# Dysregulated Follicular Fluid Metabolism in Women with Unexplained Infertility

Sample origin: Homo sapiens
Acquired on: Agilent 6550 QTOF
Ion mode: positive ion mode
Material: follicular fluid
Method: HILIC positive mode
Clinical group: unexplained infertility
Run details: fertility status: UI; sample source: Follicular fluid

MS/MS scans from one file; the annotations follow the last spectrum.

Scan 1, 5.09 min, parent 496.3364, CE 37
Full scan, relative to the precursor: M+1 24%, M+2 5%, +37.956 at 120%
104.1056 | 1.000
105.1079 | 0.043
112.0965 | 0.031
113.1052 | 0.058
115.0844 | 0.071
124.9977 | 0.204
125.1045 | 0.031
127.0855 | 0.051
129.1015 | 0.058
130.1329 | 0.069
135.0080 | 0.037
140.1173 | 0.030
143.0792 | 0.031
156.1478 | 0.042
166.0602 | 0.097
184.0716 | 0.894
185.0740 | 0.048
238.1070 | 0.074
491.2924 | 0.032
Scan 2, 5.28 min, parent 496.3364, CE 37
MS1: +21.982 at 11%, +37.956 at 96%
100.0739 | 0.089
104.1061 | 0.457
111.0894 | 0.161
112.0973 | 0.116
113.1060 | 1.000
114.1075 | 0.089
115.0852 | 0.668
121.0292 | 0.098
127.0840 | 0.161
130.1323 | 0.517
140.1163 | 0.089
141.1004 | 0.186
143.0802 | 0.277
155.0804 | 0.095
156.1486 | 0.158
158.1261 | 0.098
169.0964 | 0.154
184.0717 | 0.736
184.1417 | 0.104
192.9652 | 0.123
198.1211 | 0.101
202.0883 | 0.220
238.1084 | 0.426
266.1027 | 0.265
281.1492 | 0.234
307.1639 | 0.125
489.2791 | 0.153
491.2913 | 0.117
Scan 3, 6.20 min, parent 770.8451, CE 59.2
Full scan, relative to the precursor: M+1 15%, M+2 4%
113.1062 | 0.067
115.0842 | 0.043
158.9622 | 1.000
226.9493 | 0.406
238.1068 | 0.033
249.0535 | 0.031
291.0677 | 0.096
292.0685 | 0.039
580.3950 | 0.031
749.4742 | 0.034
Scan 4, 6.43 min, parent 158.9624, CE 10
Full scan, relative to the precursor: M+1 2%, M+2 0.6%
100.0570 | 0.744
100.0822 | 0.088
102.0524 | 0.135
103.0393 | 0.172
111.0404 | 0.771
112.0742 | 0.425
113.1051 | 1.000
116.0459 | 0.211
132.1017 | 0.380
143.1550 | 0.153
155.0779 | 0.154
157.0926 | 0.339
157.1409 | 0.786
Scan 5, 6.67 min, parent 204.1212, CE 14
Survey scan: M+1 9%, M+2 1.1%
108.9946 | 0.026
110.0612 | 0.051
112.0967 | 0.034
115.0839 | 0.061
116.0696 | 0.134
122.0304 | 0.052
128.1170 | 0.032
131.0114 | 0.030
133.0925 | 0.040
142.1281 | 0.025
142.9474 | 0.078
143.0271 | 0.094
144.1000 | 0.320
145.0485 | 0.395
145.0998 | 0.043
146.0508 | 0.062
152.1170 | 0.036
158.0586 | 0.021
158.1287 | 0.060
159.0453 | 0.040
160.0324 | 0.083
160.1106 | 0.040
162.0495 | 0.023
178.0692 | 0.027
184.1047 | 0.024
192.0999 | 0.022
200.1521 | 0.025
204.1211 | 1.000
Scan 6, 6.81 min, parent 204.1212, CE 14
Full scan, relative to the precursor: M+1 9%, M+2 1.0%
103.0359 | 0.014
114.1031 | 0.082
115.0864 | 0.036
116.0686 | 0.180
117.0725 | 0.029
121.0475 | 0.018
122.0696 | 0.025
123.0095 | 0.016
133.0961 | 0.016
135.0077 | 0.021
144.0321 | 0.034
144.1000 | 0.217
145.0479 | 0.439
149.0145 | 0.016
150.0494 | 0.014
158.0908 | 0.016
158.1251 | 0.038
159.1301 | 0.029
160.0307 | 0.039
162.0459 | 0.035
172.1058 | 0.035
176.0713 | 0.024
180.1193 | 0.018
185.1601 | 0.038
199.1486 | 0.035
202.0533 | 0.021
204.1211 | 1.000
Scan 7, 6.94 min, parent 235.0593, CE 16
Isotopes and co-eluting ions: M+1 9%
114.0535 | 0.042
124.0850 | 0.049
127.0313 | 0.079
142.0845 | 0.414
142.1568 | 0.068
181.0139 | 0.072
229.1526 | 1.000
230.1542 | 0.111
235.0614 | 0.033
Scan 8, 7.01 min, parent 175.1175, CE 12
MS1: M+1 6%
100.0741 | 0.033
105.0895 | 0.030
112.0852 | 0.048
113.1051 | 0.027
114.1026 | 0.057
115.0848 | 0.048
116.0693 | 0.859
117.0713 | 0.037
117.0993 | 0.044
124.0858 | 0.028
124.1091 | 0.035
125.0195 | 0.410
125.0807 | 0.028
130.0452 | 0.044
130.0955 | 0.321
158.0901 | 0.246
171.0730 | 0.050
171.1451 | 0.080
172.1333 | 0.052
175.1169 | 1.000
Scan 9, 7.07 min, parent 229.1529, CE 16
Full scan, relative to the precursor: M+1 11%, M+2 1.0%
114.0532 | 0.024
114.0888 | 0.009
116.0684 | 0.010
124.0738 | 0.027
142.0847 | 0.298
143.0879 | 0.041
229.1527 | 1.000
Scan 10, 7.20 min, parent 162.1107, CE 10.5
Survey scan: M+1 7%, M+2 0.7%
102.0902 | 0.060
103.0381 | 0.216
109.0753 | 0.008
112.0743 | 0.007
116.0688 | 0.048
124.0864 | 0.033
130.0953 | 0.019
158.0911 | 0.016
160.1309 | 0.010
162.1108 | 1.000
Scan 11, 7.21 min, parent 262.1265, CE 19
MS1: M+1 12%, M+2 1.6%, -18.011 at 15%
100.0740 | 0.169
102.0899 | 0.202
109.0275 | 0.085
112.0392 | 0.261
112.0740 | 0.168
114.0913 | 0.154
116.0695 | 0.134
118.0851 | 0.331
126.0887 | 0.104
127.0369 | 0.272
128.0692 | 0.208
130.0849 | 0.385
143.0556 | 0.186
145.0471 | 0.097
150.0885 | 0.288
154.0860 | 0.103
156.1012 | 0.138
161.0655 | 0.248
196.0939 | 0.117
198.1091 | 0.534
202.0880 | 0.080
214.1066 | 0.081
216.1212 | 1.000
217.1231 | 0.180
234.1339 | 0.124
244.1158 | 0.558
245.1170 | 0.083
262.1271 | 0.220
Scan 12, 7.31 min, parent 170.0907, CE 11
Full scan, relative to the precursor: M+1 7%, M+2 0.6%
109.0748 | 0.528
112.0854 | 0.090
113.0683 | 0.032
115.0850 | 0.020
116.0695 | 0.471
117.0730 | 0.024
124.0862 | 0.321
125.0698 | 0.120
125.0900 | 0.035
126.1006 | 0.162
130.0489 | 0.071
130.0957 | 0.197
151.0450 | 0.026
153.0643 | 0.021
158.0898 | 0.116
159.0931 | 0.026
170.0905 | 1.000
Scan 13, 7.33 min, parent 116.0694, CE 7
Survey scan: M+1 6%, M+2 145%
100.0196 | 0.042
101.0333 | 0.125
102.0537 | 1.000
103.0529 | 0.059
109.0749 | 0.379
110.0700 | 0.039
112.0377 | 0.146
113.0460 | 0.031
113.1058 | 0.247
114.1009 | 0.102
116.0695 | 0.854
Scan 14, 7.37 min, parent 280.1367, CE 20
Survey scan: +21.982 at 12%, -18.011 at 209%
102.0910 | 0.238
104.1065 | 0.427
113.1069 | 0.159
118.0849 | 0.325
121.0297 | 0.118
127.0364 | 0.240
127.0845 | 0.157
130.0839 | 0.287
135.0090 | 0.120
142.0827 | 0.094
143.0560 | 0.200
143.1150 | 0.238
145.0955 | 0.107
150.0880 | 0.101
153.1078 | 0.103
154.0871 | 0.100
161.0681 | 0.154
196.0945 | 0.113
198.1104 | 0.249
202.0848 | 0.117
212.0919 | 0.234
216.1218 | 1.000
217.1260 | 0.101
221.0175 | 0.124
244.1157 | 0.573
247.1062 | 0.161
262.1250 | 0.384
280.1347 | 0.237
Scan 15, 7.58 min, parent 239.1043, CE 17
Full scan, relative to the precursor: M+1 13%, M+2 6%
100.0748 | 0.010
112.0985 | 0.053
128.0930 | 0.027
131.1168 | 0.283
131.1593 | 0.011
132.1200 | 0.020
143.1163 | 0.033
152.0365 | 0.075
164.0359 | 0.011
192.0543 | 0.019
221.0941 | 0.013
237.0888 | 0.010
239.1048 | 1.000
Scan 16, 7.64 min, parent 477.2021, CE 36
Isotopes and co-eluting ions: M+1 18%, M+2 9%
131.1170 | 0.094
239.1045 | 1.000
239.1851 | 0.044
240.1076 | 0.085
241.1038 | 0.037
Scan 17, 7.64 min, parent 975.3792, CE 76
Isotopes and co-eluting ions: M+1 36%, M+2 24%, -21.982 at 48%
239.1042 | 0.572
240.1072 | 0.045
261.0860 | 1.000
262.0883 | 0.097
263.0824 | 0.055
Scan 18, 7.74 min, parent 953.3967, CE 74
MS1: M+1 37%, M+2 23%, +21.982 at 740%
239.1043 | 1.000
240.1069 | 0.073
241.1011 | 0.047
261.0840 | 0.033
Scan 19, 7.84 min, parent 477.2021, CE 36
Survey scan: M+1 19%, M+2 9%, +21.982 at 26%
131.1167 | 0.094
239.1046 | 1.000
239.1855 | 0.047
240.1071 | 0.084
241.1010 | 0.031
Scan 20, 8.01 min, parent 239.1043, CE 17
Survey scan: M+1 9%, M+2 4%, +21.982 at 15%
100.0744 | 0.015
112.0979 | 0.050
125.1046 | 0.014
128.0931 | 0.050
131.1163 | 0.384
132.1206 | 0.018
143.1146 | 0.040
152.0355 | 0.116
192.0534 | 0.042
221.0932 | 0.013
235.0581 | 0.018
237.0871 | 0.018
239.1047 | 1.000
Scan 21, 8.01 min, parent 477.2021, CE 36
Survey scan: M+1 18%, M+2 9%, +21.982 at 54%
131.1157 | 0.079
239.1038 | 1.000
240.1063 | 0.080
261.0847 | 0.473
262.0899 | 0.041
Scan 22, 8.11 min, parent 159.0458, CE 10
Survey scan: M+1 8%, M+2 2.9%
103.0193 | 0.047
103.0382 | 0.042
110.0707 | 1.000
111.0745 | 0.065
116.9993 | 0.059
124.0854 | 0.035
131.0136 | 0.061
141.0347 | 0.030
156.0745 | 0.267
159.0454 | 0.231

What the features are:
1 (496.3364): Level 3: LPC 16:0 | C24H50NO7P | [M+H]+.
Peaks:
  104.1056 C5H14NO+
  184.0716 C5H15NO4P+
2 (496.3364): [M+H]+ of LPC 16:0, C24H50NO7P (rule-based lipid annotation).
Peaks:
  100.0739 C5H10NO+
  104.1061 C5H14NO+
  184.0717 C5H15NO4P+
  281.1492 C12H26O5P+
  307.1639 C14H28O5P+
3 (770.8451): Unknown.
4 (158.9624): No annotation.
5 (204.1212): Ion formula C9H18NO4+; adduct and structure open.
Peaks:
  116.0696 C5H10NO2+ loss of C4H8O2
  144.1000 C7H14NO2+ loss of C2H4O2
  145.0485 C6H9O4+ loss of C3H9N
  204.1211 C9H18NO4+ (precursor)
6 (204.1212): Ion formula C9H18NO4+; adduct and structure open.
Peaks:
  144.1000 C7H14NO2+ loss of C2H4O2
  145.0479 C6H9O4+ loss of C3H9N
  204.1211 C9H18NO4+ (precursor)
7 (235.0593): No annotation.
8 (175.1175): Ion C6H15N4O2+, likely [M+H]+ of C6H14N4O2; structure open.
Peaks:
  112.0852 C5H10N3+ loss of CH5NO2
  114.1026 C5H12N3+ loss of CH3NO2
  115.0848 C5H11N2O+ loss of CH4N2O
  116.0693 C5H10NO2+ loss of CH5N3
  130.0955 C5H12N3O+ loss of CH3NO
  175.1169 C6H15N4O2+ (precursor)
Ranked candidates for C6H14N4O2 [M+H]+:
  Arginine, NC(N)=NCCCC(N)C(=O)O 20%
  not listed 80%
9 (229.1529): Ion formula C11H21N2O3+; adduct and structure open.
Peaks:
  114.0532 C5H8NO2+
  124.0738 C7H10NO+
  142.0847 C7H12NO2+ loss of C4H9NO
  229.1527 C11H21N2O3+ (precursor)
Ranked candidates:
  Tmap, CC(C(=O)N1CCCC1C(=O)[O-])[N+](C)(C)C as [M]+ 39%
  C[N+](C)(C)CCC(=O)N1CCCC1C(=O)O as [M]+ (in silico) 3%
  not listed 58%
10 (162.1107): Ion formula C7H16NO3+; adduct and structure open.
Peaks:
  102.0902 C5H12NO+ loss of C2H4O2
  103.0381 C4H7O3+ loss of C3H9N
  116.0688 C5H10NO2+ loss of C2H6O
  162.1108 C7H16NO3+ (precursor)
11 (262.1265): Ion formula C11H20NO6+; adduct and structure open.
Peaks:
  100.0740 C5H10NO+
  102.0899 C5H12NO+
  109.0275 C6H5O2+
  112.0392 C5H6NO2+
  112.0740 C6H10NO+
  114.0913 C6H12NO+
  116.0695 C5H10NO2+
  118.0851 C5H12NO2+
  128.0692 C6H10NO2+
  130.0849 C6H12NO2+
  154.0860 C8H12NO2+
  156.1012 C8H14NO2+
  214.1066 C10H16NO4+ loss of CH4O2
  216.1212 C10H18NO4+ loss of CH2O2
  244.1158 C11H18NO5+ loss of H2O
  262.1271 C11H20NO6+ (precursor)
Ranked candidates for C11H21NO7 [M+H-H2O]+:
  CC(C)C(NCC(=O)C(O)C(O)C(O)CO)C(=O)O 14%
  N-(1-deoxy-fructopyranos-1-yl)-valine betaine, CC(C)C(NCC1(O)OCC(O)C(O)C1O)C(=O)O 8%
  N-(1-Deoxy-1-fructosyl)valine, CC(C)C(NCC1(O)OC(CO)C(O)C1O)C(=O)O 7%
  not listed 71%
12 (170.0907): Ion formula C7H12N3O2+; adduct and structure open.
Peaks:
  109.0748 C6H9N2+ loss of CH3NO2
  112.0854 C5H10N3+ loss of C2H2O2
  116.0695 C5H10NO2+ loss of C2H2N2
  124.0862 C6H10N3+ loss of CH2O2
  125.0698 C6H9N2O+ loss of CH3NO
  126.1006 C6H12N3+ loss of CO2
  170.0905 C7H12N3O2+ (precursor)
13 (116.0694): Ion formula C5H10NO2+; adduct and structure open. Possibly formed in the source.
Peaks:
  102.0537 C4H8NO2+ loss of CH2
  116.0695 C5H10NO2+ (precursor)
14 (280.1367): Ion formula C11H22NO7+; adduct and structure open.
Peaks:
  102.0910 C5H12NO+
  104.1065 C5H14NO+
  118.0849 C5H12NO2+
  196.0945 C10H14NO3+ loss of CH8O4
  198.1104 C10H16NO3+ loss of CH6O4
  216.1218 C10H18NO4+ loss of CH2O2 + H2O
  244.1157 C11H18NO5+ loss of 2 H2O
  262.1250 C11H20NO6+ loss of H2O
  280.1347 C11H22NO7+ (precursor)
Ranked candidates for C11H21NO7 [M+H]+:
  CC(C)C(NCC(=O)C(O)C(O)C(O)CO)C(=O)O 10%
  N-(1-Deoxy-1-fructosyl)valine, CC(C)C(NCC1(O)OC(CO)C(O)C1O)C(=O)O 9%
  N-(1-deoxy-fructopyranos-1-yl)-valine betaine, CC(C)C(NCC1(O)OCC(O)C(O)C1O)C(=O)O 9%
  not listed 72%
15 (239.1043): [M+H]+ of C8H18N2O4S. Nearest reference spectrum 4-(2-Hydroxyethyl)-1-piperazineethanesulfonic acid, O=S(=O)([O-])CCN1CC[NH+](CCO)CC1; the fit is partial, so an isomer is as likely. Possibly an in-source product of 17.
Peaks:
  100.0748 C5H10NO+
  131.1168 C6H15N2O+
  143.1163 C7H15N2O+ loss of CH4O3S
  152.0365 C4H10NO3S+ loss of C4H9NO
  164.0359 C5H10NO3S+ loss of C3H9NO
  221.0941 C8H17N2O3S+ loss of H2O
  239.1048 C8H19N2O4S+ (precursor)
16 (477.2021): Ion formula C16H37N4O8S2+; adduct and structure open. Class: Diazinanes.
Peaks:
  131.1170 C6H15N2O+
  239.1851 C12H23N4O+
17 (975.3792): No annotation.
18 (953.3967): Not annotated.
19 (477.2021): Ion formula C16H37N4O8S2+; adduct and structure open.
Peaks:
  131.1167 C6H15N2O+
  239.1855 C12H23N4O+
20 (239.1043): Level 3: C8H18N2O4S | [M+H]+ | 4-(2-Hydroxyethyl)-1-piperazineethanesulfonic acid or isomer | O=S(=O)([O-])CCN1CC[NH+](CCO)CC1.
Peaks:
  100.0744 C5H10NO+
  131.1163 C6H15N2O+
  152.0355 C4H10NO3S+ loss of C4H9NO
  221.0932 C8H17N2O3S+ loss of H2O
  239.1047 C8H19N2O4S+ (precursor)
21 (477.2021): Ion formula C16H37N4O8S2+; adduct and structure open.
22 (159.0458): Unknown.
